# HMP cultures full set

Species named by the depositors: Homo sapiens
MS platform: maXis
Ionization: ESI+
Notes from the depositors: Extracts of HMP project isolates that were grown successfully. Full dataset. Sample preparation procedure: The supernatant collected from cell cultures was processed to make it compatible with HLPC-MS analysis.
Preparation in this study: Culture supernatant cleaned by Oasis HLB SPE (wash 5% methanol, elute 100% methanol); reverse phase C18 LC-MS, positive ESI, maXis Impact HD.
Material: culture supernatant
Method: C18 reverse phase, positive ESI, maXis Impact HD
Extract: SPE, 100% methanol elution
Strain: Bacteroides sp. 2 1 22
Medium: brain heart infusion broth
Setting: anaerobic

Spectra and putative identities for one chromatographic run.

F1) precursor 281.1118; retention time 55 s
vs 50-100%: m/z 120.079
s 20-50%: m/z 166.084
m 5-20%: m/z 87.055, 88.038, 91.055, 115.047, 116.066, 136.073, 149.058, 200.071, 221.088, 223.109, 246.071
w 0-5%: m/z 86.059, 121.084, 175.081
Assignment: C13H16N2O5, [M+H]+: Asp-Phe or an isomer (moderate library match). NC(CC(=O)O)C(=O)NC(Cc1ccccc1)C(=O)O.
Fragment ions: 200.071: C12H10NO2+; 149.058: C9H9O2+; 91.055: C7H7+; 88.038: C3H6NO2+

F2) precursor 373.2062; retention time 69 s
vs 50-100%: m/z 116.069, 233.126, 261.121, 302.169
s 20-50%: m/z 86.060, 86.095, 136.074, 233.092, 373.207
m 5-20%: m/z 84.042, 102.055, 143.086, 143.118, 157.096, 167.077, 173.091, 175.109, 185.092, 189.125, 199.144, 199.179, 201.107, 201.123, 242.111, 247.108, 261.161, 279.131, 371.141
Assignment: Likely formula C16H28N4O6 ([M+H]+, ion C16H29N4O6+).
Fragment ions: 373.207: C16H29N4O6+ precursor; 302.169: C13H24N3O5+; 261.121: C14H17N2O3+; 247.108: C13H15N2O3+; 242.111: C10H16N3O4+; 201.123: C9H17N2O3+; 199.179: C11H23N2O+; 199.144: C10H19N2O2+; 185.092: C8H13N2O3+; 173.091: C7H13N2O3+; 157.096: C7H13N2O2+; 143.118: C7H15N2O+; 143.086: C11H11+; 116.069: C5H10NO2+; 102.055: C4H8NO2+; 86.060: C4H8NO+
Structure candidates for C16H28N4O6 [M+H]+, most likely first: CC(C)CC(NC(=O)CNC(=O)C1CC(O)CN1C(=O)C(C)N)C(=O)O (in silico) 0.13; other 0.87

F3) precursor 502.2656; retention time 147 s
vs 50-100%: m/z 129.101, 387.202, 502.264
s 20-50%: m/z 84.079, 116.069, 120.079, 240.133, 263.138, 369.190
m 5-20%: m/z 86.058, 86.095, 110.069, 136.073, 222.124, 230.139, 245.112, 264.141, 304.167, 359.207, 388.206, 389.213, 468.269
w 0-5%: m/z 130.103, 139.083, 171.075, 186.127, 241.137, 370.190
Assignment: Likely formula C25H35N5O6 ([M+H]+, ion C25H36N5O6+).
Fragment ions: 502.264: C25H36N5O6+ precursor; 387.202: C20H27N4O4+; 370.190: C24H24N3O+; 369.190: C20H25N4O3+; 359.207: C19H27N4O3+; 263.138: C14H19N2O3+; 245.112: C10H17N2O5+; 240.133: C11H18N3O3+; 222.124: C11H16N3O2+; 186.127: C13H16N+; 86.095: C5H12N+
Structure candidates for C25H35N5O6 [M+H]+, most likely first: NCCCCC(NC(=O)C1CCC(=O)N1)C(=O)NC(Cc1ccccc1)C(=O)N1CCCC1C(=O)O (in silico) 0.20; other 0.80

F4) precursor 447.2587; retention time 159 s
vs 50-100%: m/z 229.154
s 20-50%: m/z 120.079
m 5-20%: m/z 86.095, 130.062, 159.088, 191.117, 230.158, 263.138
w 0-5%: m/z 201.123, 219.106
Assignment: Likely formula C23H34N4O5 ([M+H]+, ion C23H35N4O5+).
Fragment ions: 263.138: C14H19N2O3+; 229.154: C11H21N2O3+; 201.123: C9H17N2O3+; 191.117: C11H15N2O+; 159.088: C5H11N4O2+; 86.095: C5H12N+
